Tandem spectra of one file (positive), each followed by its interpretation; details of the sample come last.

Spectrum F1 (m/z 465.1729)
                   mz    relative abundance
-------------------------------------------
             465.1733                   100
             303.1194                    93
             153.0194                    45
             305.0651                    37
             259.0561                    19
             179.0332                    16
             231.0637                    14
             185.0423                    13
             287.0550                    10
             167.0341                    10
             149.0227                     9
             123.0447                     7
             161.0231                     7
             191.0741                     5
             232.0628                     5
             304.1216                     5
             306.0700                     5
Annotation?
Assigned ions: 303.1194 C15H20NaO5+, 231.0637 C11H12NaO4+, 185.0423 C6H10NaO5+, 179.0332 C9H7O4+, 167.0341 C8H7O4+, 149.0227 C8H5O3+. Ion C21H30NaO10+, likely [M+Na]+ of C21H30O10; structure open. (p = 0.98). It comes off at 3.6 min.

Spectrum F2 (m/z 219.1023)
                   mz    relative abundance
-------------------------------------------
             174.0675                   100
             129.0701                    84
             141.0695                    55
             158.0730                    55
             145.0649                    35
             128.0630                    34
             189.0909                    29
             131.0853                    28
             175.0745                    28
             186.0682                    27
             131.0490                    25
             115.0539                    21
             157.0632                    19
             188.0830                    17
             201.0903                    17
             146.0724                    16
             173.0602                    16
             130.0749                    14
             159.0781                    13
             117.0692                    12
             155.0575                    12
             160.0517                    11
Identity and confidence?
Ion formula C13H15O3+; adduct and structure open. (p = 1.00). It comes off at 3.7 min.

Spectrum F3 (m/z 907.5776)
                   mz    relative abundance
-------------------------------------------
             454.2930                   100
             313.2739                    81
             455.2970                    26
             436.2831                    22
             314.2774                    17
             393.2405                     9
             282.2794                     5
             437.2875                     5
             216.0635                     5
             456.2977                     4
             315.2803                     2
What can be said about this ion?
Fragments: 454.2930 C21H45NO7P+, 436.2831 C21H43NO6P+, 393.2405 C19H38O6P+, 313.2739 C19H37O3+. Ion formula C42H89N2O14P2+; adduct and structure open. Class: Glycerophospholipids. (p = 1.00). It comes off at 7.0 min.

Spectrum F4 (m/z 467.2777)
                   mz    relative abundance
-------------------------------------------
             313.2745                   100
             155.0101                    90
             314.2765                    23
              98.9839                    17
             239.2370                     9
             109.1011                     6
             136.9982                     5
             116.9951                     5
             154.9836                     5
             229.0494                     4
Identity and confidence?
Assigned ions: 313.2745 C19H37O3+, 155.0101 C3H8O5P+. Ion formula C22H44O8P+; adduct and structure open. Class: Glycerophospholipids. (p = 0.95). It comes off at 7.1 min.

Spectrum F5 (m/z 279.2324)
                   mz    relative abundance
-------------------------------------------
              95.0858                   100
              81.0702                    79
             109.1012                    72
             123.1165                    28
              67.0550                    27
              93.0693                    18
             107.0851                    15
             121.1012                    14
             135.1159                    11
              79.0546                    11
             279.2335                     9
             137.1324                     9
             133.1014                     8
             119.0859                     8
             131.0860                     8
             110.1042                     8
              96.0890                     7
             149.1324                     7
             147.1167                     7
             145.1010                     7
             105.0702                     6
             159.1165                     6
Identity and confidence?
Fragments: 123.1165 C9H15+, 109.1012 C8H13+, 95.0858 C7H11+, 93.0693 C7H9+, 81.0702 C6H9+, 67.0550 C5H7+. Ion formula C18H31O2+; adduct and structure open. Class: Fatty Acyls. (p = 1.00). It comes off at 8.2 min.

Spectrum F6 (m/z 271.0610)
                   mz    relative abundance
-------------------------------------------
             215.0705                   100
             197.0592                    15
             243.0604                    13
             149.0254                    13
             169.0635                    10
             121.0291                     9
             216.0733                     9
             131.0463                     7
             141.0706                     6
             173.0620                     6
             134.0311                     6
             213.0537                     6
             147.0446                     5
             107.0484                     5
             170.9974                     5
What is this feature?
Assigned ions: 215.0705 C13H11O3+, 213.0537 C13H9O3+, 197.0592 C13H9O2+, 147.0446 C9H7O2+, 141.0706 C11H9+, 121.0291 C7H5O2+. Ion formula C15H11O5+; adduct and structure open. (p = 1.00). It comes off at 4.5 min.

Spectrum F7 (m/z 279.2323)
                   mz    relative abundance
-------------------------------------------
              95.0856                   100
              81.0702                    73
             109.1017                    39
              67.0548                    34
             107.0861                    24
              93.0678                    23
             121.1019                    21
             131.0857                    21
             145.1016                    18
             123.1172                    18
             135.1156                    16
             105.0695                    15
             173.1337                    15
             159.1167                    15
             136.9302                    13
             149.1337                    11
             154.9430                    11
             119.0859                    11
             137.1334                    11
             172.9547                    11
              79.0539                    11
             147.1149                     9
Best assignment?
Ion formula C18H31O2+; adduct and structure open. Class: Fatty Acyls. (p = 1.00). It comes off at 7.1 min.

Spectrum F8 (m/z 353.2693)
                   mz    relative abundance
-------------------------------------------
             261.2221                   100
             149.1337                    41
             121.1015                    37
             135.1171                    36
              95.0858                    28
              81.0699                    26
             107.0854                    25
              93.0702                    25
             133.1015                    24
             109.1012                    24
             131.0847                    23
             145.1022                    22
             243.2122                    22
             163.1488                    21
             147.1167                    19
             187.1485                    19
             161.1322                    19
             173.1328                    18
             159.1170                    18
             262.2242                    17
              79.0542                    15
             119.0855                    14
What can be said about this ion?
Main product ions: 261.2221 C18H29O+, 135.1171 C10H15+, 121.1015 C9H13+, 95.0858 C7H11+. Ion C21H37O4+, likely [M+H]+ of C21H36O4; structure open. Class: Fatty Acyls. (p = 0.98). It comes off at 7.7 min.

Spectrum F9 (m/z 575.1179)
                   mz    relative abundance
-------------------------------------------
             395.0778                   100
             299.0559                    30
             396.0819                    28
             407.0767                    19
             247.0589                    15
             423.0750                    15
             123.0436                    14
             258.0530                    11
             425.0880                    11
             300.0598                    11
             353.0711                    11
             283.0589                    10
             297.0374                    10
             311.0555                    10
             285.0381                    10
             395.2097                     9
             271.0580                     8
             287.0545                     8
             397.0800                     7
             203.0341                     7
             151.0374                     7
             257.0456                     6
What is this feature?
Fragments: 407.0767 C22H15O8+, 395.0778 C21H15O8+, 299.0559 C16H11O6+. C30H22O12, [M+H]+: O=C1Oc2cc(O)c3c(c2C12c1c(O)cc(O)cc1OC2c1ccc(O)c(O)c1)OC(c1ccc(O)c(O)c1)C(O)C3 or an isomer (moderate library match). (2-arylbenzofuran flavonoids). It comes off at 4.1 min.

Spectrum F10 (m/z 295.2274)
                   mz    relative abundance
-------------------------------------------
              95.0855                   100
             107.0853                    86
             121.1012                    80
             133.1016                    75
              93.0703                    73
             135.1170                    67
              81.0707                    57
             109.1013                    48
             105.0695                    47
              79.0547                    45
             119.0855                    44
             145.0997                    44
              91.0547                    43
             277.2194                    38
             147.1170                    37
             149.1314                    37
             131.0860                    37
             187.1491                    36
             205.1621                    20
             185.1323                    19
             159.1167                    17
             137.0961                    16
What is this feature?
Main product ions: 133.1016 C10H13+, 121.1012 C9H13+, 107.0853 C8H11+, 95.0855 C7H11+. Ion formula C18H31O3+; adduct and structure open. (p = 1.00). It comes off at 7.2 min.

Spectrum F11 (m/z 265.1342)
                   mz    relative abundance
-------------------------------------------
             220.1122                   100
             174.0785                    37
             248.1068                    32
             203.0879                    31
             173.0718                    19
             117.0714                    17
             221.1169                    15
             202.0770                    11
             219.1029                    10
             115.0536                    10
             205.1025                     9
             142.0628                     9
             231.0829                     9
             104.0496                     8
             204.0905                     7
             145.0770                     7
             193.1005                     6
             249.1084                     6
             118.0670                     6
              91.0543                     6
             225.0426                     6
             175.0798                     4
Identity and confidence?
Fragment formulas: 248.1068 C17H14NO+, 220.1122 C16H14N+, 173.0718 C10H9N2O+, 145.0770 C9H9N2+, 115.0536 C9H7+, 104.0496 C7H6N+. Ion C17H17N2O+, likely [M+H]+ of C17H16N2O; structure open. (p = 0.97). It comes off at 5.5 min.

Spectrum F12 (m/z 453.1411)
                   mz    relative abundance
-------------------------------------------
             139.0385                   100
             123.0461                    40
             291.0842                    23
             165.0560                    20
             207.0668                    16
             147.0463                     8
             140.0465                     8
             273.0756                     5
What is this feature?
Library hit: Catechin 3-O-glucose; C21H24O11; [M+H]+; OCC1OC(OC2Cc3c(O)cc(O)cc3OC2c2ccc(O)c(O)c2)C(O)C(O)C1O. No standard was run, so an isomer is possible. Compound class: Flavonoids. It comes off at 1.9 min.

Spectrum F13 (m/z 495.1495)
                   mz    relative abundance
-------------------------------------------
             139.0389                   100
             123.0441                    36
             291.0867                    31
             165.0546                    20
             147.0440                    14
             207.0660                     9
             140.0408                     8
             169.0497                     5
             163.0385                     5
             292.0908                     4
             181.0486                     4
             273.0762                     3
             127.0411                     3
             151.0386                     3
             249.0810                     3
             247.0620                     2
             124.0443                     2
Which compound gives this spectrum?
Fragment formulas: 139.0389 C7H7O3+, 123.0441 C7H7O2+. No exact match. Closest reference: Catechin 3-O-glucose, OCC1OC(OC2Cc3c(O)cc(O)cc3OC2c2ccc(O)c(O)c2)C(O)C(O)C1O ([M+H]+ 453.1391), shifted by +42.0106 (+C2H2O). Formula C23H26O12, [M+H]+. It comes off at 3.2 min.

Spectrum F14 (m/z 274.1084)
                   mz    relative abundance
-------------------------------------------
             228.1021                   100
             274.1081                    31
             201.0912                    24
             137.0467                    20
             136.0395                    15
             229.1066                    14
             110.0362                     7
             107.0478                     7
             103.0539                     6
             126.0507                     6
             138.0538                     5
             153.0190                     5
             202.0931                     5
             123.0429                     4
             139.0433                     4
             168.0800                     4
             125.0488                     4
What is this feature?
Main product ions: 228.1021 C14H14NO2+, 201.0912 C13H13O2+, 168.0800 C12H10N+, 153.0190 C7H5O4+, 136.0395 C7H6NO2+, 103.0539 C8H7+. Ion C15H16NO4+, likely [M+H]+ of C15H15NO4; structure open. Class: Carboxylic acids and derivatives. (p = 0.96). It comes off at 3.4 min.

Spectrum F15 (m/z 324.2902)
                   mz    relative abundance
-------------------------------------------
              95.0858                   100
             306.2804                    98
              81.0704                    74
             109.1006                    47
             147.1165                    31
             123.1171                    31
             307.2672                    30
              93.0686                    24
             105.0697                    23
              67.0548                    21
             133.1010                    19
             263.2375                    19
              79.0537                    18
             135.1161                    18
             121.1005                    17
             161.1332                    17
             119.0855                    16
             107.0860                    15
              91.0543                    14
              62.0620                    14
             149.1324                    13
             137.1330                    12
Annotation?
Fragment formulas: 306.2804 C20H36NO+, 109.1006 C8H13+, 95.0858 C7H11+, 81.0704 C6H9+. Ion formula C20H38NO2+; adduct and structure open. (p = 1.00). It comes off at 7.7 min.

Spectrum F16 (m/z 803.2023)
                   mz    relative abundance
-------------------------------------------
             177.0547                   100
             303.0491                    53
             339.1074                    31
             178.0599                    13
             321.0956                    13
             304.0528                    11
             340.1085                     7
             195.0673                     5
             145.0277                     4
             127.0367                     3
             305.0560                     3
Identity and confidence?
Peaks explained: 339.1074 C16H19O8+, 303.0491 C15H11O7+, 177.0547 C10H9O3+. Ion formula C37H39O20+; adduct and structure open. Class: Flavonoids. (p = 0.99). It comes off at 4.0 min.

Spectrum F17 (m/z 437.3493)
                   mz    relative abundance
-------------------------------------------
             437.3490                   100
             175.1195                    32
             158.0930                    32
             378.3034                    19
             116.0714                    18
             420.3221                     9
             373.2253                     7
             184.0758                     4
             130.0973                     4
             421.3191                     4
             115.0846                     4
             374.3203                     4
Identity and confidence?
Fragment formulas: 420.3221 C24H42N3O3+, 175.1195 C6H15N4O2+, 158.0930 C6H12N3O2+, 116.0714 C5H10NO2+. Ion C24H45N4O3+, likely [M+H]+ of C24H44N4O3; structure open. Class: Carboxylic acids and derivatives. (p = 0.96). It comes off at 6.7 min.

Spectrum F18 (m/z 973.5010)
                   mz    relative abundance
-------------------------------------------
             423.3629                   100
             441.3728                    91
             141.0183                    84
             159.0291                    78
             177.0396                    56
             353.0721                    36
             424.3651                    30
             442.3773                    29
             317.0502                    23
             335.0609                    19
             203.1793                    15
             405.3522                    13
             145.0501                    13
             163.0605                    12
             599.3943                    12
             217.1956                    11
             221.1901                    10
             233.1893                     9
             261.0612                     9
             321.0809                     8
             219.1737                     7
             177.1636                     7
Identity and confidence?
Fragments: 441.3728 C30H49O2+, 423.3629 C30H47O+, 141.0183 C6H5O4+. Ion C48H77O20+, likely [M+H]+ of C48H76O20; structure open. (p = 0.99). It comes off at 5.6 min.

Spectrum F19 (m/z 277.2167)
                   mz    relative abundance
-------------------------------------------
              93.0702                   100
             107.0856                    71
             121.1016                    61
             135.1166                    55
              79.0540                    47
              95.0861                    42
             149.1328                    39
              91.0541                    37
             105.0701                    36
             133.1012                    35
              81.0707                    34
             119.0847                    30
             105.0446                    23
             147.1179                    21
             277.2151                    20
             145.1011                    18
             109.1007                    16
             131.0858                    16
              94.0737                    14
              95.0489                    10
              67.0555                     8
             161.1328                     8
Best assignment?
Fragment formulas: 121.1016 C9H13+, 107.0856 C8H11+, 93.0702 C7H9+. Ion formula C18H29O2+; adduct and structure open. (p = 1.00). It comes off at 7.1 min.

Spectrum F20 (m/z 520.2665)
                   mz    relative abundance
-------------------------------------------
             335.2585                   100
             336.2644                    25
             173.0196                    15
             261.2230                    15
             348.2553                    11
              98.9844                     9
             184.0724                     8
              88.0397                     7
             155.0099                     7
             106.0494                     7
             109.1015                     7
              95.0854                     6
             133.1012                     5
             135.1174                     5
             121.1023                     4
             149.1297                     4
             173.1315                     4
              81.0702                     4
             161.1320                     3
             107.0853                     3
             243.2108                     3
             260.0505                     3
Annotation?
Main product ions: 335.2585 C21H35O3+, 155.0099 C3H8O5P+, 109.1015 C8H13+, 106.0494 C3H8NO3+, 98.9844 H4O4P+, 88.0397 C3H6NO2+. Ion formula C24H43NO9P+; adduct and structure open. Class: Glycerophospholipids. (p = 0.99). It comes off at 6.4 min.

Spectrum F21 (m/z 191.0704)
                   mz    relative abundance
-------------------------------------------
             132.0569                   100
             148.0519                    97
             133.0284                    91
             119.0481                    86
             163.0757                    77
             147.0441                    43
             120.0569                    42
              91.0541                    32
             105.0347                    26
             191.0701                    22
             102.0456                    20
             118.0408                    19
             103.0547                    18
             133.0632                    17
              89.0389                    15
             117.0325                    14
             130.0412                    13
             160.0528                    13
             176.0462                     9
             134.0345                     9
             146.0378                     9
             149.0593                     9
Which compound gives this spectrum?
Fragment formulas: 163.0757 C10H11O2+, 147.0441 C9H7O2+, 133.0284 C8H5O2+, 103.0547 C8H7+, 91.0541 C7H7+, 89.0389 C7H5+. Ion formula C11H11O3+; adduct and structure open. (p = 1.00). It comes off at 4.3 min.

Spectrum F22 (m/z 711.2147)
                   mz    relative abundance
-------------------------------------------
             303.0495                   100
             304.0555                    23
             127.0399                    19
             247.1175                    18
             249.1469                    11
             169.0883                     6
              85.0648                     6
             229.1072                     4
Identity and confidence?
Fragment formulas: 303.0495 C15H11O7+, 127.0399 C6H7O3+. Ion formula C32H39O18+; adduct and structure open. Class: Flavonoids. (p = 0.98). It comes off at 4.1 min.

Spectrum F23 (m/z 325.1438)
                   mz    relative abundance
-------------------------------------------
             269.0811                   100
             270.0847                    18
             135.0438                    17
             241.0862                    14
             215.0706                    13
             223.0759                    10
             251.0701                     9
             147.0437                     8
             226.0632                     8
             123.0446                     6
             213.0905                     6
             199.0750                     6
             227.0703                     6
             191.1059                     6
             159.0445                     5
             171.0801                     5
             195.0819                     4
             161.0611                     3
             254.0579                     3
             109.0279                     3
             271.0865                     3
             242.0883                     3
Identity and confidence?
Peaks explained: 269.0811 C16H13O4+, 241.0862 C15H13O3+, 135.0438 C8H7O2+. Ion C20H21O4+, likely [M+H]+ of C20H20O4; structure open. (p = 0.80). It comes off at 6.1 min.

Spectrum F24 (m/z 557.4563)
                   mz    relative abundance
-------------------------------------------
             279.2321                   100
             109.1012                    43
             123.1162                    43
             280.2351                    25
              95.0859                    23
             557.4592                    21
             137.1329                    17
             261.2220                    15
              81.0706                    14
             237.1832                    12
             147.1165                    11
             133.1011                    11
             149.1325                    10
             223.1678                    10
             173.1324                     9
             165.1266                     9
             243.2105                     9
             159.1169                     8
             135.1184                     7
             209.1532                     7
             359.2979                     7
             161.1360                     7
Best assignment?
Assigned ions: 279.2321 C18H31O2+, 123.1162 C9H15+, 109.1012 C8H13+, 95.0859 C7H11+. Ion formula C36H61O4+; adduct and structure open. Class: Fatty Acyls. (p = 1.00). It comes off at 8.2 min.

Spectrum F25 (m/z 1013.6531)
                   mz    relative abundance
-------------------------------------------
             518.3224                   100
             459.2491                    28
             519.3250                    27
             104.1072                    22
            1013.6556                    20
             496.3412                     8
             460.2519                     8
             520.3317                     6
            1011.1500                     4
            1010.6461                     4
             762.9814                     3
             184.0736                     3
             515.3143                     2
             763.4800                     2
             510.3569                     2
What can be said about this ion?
Ion formula C48H100N2NaO14P2+; adduct and structure open. Class: Glycerophospholipids. (p = 0.99). It comes off at 7.0 min.

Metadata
Source given for the study: food metagenome
MS platform: maXis
Study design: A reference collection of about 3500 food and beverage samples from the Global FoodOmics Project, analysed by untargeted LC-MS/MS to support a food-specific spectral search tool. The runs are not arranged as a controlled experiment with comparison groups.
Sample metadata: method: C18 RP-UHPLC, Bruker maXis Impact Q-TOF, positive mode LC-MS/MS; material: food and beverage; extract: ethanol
Project: Global Foodomics dataset 3500
